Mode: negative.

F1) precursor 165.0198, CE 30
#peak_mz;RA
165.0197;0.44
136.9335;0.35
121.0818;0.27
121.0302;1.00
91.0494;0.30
Likely formula C8H6O4 ([M-H]-, ion C8H5O4-). Confidence 0.98. tR 5.1 min.
Assigned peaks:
- 165.0197 C8H5O4- (precursor)
- 121.0302 C7H5O2- (loss of CO2)
Structure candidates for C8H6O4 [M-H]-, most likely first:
- Terephthalic acid, O=C(O)c1ccc(C(=O)O)cc1: 0.37
- none of these: 0.63

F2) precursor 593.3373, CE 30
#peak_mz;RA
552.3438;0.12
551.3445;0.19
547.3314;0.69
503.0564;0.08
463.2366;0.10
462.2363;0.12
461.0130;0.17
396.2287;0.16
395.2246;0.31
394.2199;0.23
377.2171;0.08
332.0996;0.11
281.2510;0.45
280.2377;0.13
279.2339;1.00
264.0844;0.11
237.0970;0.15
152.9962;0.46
Composition C33H45N4O6-; not identified further. This ion alone may not settle the call. Confidence 0.94. tR 6.8 min.
Assigned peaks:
- 547.3314 C32H43N4O4- (loss of CH2O2)
- 463.2366 C26H31N4O4-
- 396.2287 C20H32N2O6-•
- 395.2246 C25H31O4-
- 279.2339 C18H31O2-

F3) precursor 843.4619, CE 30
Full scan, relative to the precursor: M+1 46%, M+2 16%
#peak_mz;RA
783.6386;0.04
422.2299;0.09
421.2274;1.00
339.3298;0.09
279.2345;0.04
Composition C40H75O14S2-; not identified further. This ion alone may not settle the call. Confidence 0.98. tR 5.8 min.
Assigned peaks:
- 279.2345 C18H31O2-

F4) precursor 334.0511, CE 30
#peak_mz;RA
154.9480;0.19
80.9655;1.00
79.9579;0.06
Composition C14H12N3O5S-; not identified further. Confidence 0.93. tR 4.5 min.
Assigned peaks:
- 80.9655 HO3S-

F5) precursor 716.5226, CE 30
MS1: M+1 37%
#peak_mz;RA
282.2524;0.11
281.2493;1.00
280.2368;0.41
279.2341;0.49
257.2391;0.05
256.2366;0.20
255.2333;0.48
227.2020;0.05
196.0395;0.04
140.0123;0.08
Level 3: PE 16:0_18:1 | C39H76NO8P | [M-H]-. Chain lengths come from the fragments; sn-positions and double-bond positions are open. tR 6.0 min.
Assigned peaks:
- 281.2493 C18H33O2-
- 279.2341 C18H31O2-
- 255.2333 C16H31O2-
- 227.2020 C14H27O2-
- 196.0395 C5H11NO5P-
- 140.0123 C2H7NO4P-

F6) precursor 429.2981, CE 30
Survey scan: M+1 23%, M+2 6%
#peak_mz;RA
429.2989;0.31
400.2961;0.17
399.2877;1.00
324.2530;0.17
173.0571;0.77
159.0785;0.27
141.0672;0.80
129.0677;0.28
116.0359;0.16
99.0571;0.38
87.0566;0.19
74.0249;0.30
Likely formula C22H42N2O6 ([M-H]-, ion C22H41N2O6-). Confidence 0.98. tR 5.4 min.
Assigned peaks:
- 429.2989 C22H41N2O6- (precursor)
- 399.2877 C21H39N2O5- (loss of CH2O)
- 173.0571 C6H9N2O4-
- 159.0785 C6H11N2O3-
- 141.0672 C6H9N2O2-
- 129.0677 C5H9N2O2-
- 116.0359 C4H6NO3-
- 99.0571 C4H7N2O-
- 87.0566 C3H7N2O-
- 74.0249 C2H4NO2-
Structure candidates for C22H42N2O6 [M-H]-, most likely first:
- N-3-hydroxy-13-methyl-hexadecanoyl glycyl-serine, CC(C)CCCCCCCCCCCC(O)CC(=O)NCC(=O)NC(CO)C(=O)O: 0.24
- CCCCCCCCCCCCCCC(O)CC(=O)NCC(=O)NC(CO)C(=O)O (in silico): 0.08
- none of these: 0.68

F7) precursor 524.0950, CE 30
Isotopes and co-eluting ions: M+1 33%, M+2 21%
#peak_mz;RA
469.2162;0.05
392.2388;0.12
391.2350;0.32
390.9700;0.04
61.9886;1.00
No annotation. tR 5.7 min.

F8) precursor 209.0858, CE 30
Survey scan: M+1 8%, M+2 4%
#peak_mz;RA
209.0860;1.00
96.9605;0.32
Likely formula C8H18O4S ([M-H]-, ion C8H17O4S-). Class: Organic sulfuric acids and derivatives. Confidence 0.91. tR 4.4 min.
Assigned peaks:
- 209.0860 C8H17O4S- (precursor)
- 96.9605 HO4S-
Structure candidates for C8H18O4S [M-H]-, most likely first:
- 2-methylheptyl hydrogen sulfate, CCCCCC(C)COS(=O)(=O)O: 0.28
- 2-Ethylhexyl sulfate, CCCCC(CC)COS(=O)(=O)O: 0.07
- Octyl sulfate, CCCCCCCCOS(=O)(=O)O: 0.06
- none of these: 0.59

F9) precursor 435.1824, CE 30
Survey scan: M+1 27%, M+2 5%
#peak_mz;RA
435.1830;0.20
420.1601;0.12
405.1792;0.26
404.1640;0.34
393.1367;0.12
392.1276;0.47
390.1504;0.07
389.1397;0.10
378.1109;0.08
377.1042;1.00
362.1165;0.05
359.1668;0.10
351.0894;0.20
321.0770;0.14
Likely formula C26H28O6 ([M-H]-, ion C26H27O6-). Confidence 0.87. tR 5.2 min.
Assigned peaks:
- 435.1830 C26H27O6- (precursor)
- 420.1601 C25H24O6-•
- 404.1640 C25H24O5-•
- 393.1367 C23H21O6- (loss of C3H6)
- 392.1276 C23H20O6-•
- 389.1397 C24H21O5- (loss of C2H6O)
- 377.1042 C22H17O6- (loss of C4H10)
- 359.1668 C24H23O3- (loss of C2H4O3)
- 351.0894 C20H15O6- (loss of C6H12)
- 321.0770 C19H13O5-

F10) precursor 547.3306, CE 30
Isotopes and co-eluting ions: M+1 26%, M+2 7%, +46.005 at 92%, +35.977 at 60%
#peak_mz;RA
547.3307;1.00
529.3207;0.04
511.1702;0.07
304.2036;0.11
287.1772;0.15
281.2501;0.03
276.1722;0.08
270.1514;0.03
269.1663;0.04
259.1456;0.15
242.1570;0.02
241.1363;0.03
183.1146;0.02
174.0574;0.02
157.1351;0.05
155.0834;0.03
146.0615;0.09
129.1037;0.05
Likely formula C32H44N4O4 ([M-H]-, ion C32H43N4O4-). Confidence 0.95. tR 6.8 min.
Assigned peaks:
- 547.3307 C32H43N4O4- (precursor)
- 529.3207 C32H41N4O3- (loss of H2O)
- 304.2036 C17H26N3O2-
- 287.1772 C17H23N2O2-
- 281.2501 C18H33O2-
- 276.1722 C15H22N3O2-
- 270.1514 C17H20NO2-
- 269.1663 C17H21N2O-
- 259.1456 C15H19N2O2-
- 242.1570 C16H20NO-
- 241.1363 C15H17N2O-
- 183.1146 C9H15N2O2-
- 174.0574 C10H8NO2-
- 157.1351 C8H17N2O-
- 155.0834 C7H11N2O2-
- 146.0615 C9H8NO-
- 129.1037 C6H13N2O-

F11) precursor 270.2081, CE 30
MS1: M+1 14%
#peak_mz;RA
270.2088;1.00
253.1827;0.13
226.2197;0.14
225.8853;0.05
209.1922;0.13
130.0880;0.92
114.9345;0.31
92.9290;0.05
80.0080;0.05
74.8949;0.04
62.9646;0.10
Composition C15H28NO3-; not identified further. Confidence 0.95. tR 4.7 min.
Assigned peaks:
- 270.2088 C15H28NO3- (precursor)
- 253.1827 C15H25O3- (loss of NH3)
- 209.1922 C14H25O- (loss of CH3NO2)
- 130.0880 C6H12NO2-
Structure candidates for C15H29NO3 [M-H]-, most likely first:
- 4-methyl-2-(7-methyloctanoylamino)pentanoic acid, CC(C)CCCCCC(=O)NC(CC(C)C)C(=O)O: 0.17
- 6-(7-methyloctanoylamino)hexanoic acid, CC(C)CCCCCC(=O)NCCCCCC(=O)O: 0.11
- 6-(nonanoylamino)hexanoic acid, CCCCCCCCC(=O)NCCCCCC(=O)O: 0.07
- Leu-C9:0, CCCCCCCCC(=O)NC(CC(C)C)C(=O)O (in silico): 0.07
- none of these: 0.58

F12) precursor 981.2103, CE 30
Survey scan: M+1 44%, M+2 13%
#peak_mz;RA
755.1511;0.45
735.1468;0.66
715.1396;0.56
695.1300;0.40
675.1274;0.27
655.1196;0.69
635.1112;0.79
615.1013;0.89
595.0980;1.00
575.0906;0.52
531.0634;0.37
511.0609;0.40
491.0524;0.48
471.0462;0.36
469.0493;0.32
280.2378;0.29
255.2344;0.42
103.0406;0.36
Unassigned. tR 6.5 min.

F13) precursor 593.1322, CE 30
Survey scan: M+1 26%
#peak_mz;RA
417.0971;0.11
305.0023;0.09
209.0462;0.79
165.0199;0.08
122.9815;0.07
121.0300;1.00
Likely formula C30H26O13 ([M-H]-, ion C30H25O13-). Confidence 0.92. tR 4.6 min.
Assigned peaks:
- 209.0462 C10H9O5-
- 165.0199 C8H5O4-
- 121.0300 C7H5O2-
Structure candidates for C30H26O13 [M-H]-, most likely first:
- O=C(O)c1ccc(C(=O)OCCOC(=O)c2ccc(C(=O)OCCOC(=O)c3ccc(C(=O)OCCO)cc3)cc2)cc1: 0.29
- none of these: 0.71

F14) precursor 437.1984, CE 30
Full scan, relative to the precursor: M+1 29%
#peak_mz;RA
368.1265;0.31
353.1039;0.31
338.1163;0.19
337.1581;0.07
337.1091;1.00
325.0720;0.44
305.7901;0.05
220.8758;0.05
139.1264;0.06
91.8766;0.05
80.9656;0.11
Likely formula C26H30O6 ([M-H]-, ion C26H29O6-). Confidence 0.97. tR 5.1 min.
Assigned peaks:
- 368.1265 C21H20O6-•
- 353.1039 C20H17O6- (loss of C6H12)
- 338.1163 C20H18O5-•
- 337.1091 C20H17O5-
- 325.0720 C18H13O6-
Structure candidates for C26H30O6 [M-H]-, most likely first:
- COC1Oc2ccc(CC=C(C)C)c(O)c2C(=O)c2c(O)cc(C)c(OCC=C(C)C)c21: 0.21
- none of these: 0.79

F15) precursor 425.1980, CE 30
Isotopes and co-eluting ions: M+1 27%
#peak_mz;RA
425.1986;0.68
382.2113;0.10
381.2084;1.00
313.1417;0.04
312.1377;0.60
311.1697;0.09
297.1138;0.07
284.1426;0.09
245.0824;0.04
Likely formula C25H30O6 ([M-H]-, ion C25H29O6-). Confidence 0.98. tR 5.5 min.
Assigned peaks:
- 425.1986 C25H29O6- (precursor)
- 381.2084 C24H29O4- (loss of CO2)
- 312.1377 C19H20O4-•
- 297.1138 C18H17O4-
- 245.0824 C14H13O4-

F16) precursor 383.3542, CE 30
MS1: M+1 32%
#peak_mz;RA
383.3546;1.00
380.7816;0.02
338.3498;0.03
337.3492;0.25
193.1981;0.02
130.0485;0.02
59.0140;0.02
Composition C24H47O3-; not identified further. Confidence 1.00. tR 6.7 min.
Assigned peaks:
- 383.3546 C24H47O3- (precursor)
- 337.3492 C23H45O- (loss of CH2O2)
- 59.0140 C2H3O2-

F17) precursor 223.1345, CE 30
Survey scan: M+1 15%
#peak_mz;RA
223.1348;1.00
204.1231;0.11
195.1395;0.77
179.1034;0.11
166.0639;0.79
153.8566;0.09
Likely formula C13H20O3 ([M-H]-, ion C13H19O3-). Confidence 0.97. tR 5.6 min.
Assigned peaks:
- 223.1348 C13H19O3- (precursor)
- 195.1395 C12H19O2- (loss of CO)
- 166.0639 C9H10O3-•

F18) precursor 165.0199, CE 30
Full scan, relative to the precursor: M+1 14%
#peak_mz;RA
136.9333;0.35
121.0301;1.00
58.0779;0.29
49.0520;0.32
Likely formula C8H6O4 ([M-H]-, ion C8H5O4-). Confidence 0.98. tR 4.6 min.
Assigned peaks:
- 121.0301 C7H5O2- (loss of CO2)
Structure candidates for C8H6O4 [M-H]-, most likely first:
- Terephthalic acid, O=C(O)c1ccc(C(=O)O)cc1: 0.37
- none of these: 0.63

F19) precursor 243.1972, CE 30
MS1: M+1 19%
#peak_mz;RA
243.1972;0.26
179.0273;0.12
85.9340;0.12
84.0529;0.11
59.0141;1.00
Composition C14H27O3-; not identified further. Confidence 1.00. tR 5.5 min.
Assigned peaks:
- 243.1972 C14H27O3- (precursor)
- 59.0141 C2H3O2-

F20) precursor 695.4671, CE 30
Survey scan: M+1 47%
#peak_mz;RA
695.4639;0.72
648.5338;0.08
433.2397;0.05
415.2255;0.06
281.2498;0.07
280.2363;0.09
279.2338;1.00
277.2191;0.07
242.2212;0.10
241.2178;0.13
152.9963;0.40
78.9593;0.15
Fragments are those of a phosphatidic acid. Mass fits PA 18:2_18:2, C39H69O8P, as [M-H]-. tR 6.8 min.
Assigned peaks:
- 695.4639 C39H68O8P- (precursor)
- 433.2397 C21H38O7P-
- 415.2255 C21H36O6P-
- 281.2498 C18H33O2-
- 279.2338 C18H31O2-
- 277.2191 C18H29O2-
- 241.2178 C15H29O2-
- 152.9963 C3H6O5P-
- 78.9593 O3P-

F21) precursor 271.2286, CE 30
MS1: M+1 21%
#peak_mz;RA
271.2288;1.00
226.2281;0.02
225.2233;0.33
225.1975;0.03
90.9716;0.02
Composition C16H31O3-; not identified further. Confidence 1.00. tR 6.0 min.
Assigned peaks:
- 271.2288 C16H31O3- (precursor)
- 225.2233 C15H29O- (loss of CH2O2)

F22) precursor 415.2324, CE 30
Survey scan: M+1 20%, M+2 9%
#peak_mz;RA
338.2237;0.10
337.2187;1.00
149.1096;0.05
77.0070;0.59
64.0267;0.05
Composition C25H35O3S-; not identified further. Confidence 0.92. tR 6.7 min.
Assigned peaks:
- 337.2187 C23H29O2- (loss of C2H6OS)
- 77.0070 C2H5OS-

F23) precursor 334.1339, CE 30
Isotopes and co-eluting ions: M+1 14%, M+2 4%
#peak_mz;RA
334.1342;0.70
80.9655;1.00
Likely formula C14H25NO6S ([M-H]-, ion C14H24NO6S-). Confidence 0.98. tR 4.5 min.
Assigned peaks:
- 334.1342 C14H24NO6S- (precursor)
- 80.9655 HO3S-

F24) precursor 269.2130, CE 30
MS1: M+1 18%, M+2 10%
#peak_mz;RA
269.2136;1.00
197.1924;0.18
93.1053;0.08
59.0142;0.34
Composition C16H29O3-; not identified further. Confidence 0.98. tR 6.5 min.
Assigned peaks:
- 269.2136 C16H29O3- (precursor)
- 197.1924 C13H25O- (loss of C3H4O2)
- 59.0142 C2H3O2-

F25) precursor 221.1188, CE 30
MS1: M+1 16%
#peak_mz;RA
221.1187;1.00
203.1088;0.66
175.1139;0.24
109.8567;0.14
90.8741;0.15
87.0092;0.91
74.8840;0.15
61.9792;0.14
Composition C13H17O3-; not identified further. Confidence 0.99. tR 4.2 min.
Assigned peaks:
- 221.1187 C13H17O3- (precursor)
- 203.1088 C13H15O2- (loss of H2O)
- 175.1139 C12H15O- (loss of CH2O2)
- 87.0092 C3H3O3-

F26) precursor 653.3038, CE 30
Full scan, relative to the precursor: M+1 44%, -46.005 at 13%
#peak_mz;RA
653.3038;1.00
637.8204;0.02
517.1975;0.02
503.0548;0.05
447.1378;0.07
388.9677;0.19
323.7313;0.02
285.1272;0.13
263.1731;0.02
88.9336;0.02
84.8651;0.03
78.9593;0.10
No confident match or formula. tR 5.9 min.

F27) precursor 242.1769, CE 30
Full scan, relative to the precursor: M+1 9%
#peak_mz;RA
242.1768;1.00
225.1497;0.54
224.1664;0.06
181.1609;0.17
Likely formula C13H25NO3 ([M-H]-, ion C13H24NO3-). Confidence 1.00. tR 4.2 min.
Assigned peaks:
- 242.1768 C13H24NO3- (precursor)
- 225.1497 C13H21O3- (loss of NH3)
- 224.1664 C13H22NO2- (loss of H2O)
- 181.1609 C12H21O- (loss of CH3NO2)
Structure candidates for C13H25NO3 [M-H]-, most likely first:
- 13-amino-13-oxotridecanoic acid, NC(=O)CCCCCCCCCCCC(=O)O (in silico): 0.17
- none of these: 0.83

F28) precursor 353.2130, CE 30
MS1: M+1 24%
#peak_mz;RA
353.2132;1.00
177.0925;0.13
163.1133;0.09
Likely formula C23H30O3 ([M-H]-, ion C23H29O3-). Class: Benzene and substituted derivatives. Confidence 1.00. tR 6.6 min.
Assigned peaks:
- 353.2132 C23H29O3- (precursor)
- 177.0925 C11H13O2-
- 163.1133 C11H15O-
Structure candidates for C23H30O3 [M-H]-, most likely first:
- Cc1cc(Cc2cc(C)cc(C(C)(C)C=O)c2O)c(O)c(C(C)(C)C)c1 (in silico): 0.10
- Cc1cc(C(C)(C)C)cc(Cc2cc(C(C)(C)C)cc(C=O)c2O)c1O: 0.09
- Cc1cc(Cc2cc(C=O)cc(C(C)(C)C)c2O)c(O)c(C(C)(C)C)c1 (in silico): 0.04
- bis(3-tert-butyl-2-hydroxy-5-methylphenyl)methanone, Cc1cc(C(=O)c2cc(C)cc(C(C)(C)C)c2O)c(O)c(C(C)(C)C)c1: 0.03
- none of these: 0.74

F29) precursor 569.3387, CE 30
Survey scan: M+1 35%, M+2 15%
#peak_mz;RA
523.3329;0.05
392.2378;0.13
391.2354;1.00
Unknown. tR 6.4 min.

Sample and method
Instrument: Thermo Orbitrap Exploris 120
Strain: isolate FR1
Material: sterilized milk culture
Group: thermophile
Method: negative ion mode
Treatment: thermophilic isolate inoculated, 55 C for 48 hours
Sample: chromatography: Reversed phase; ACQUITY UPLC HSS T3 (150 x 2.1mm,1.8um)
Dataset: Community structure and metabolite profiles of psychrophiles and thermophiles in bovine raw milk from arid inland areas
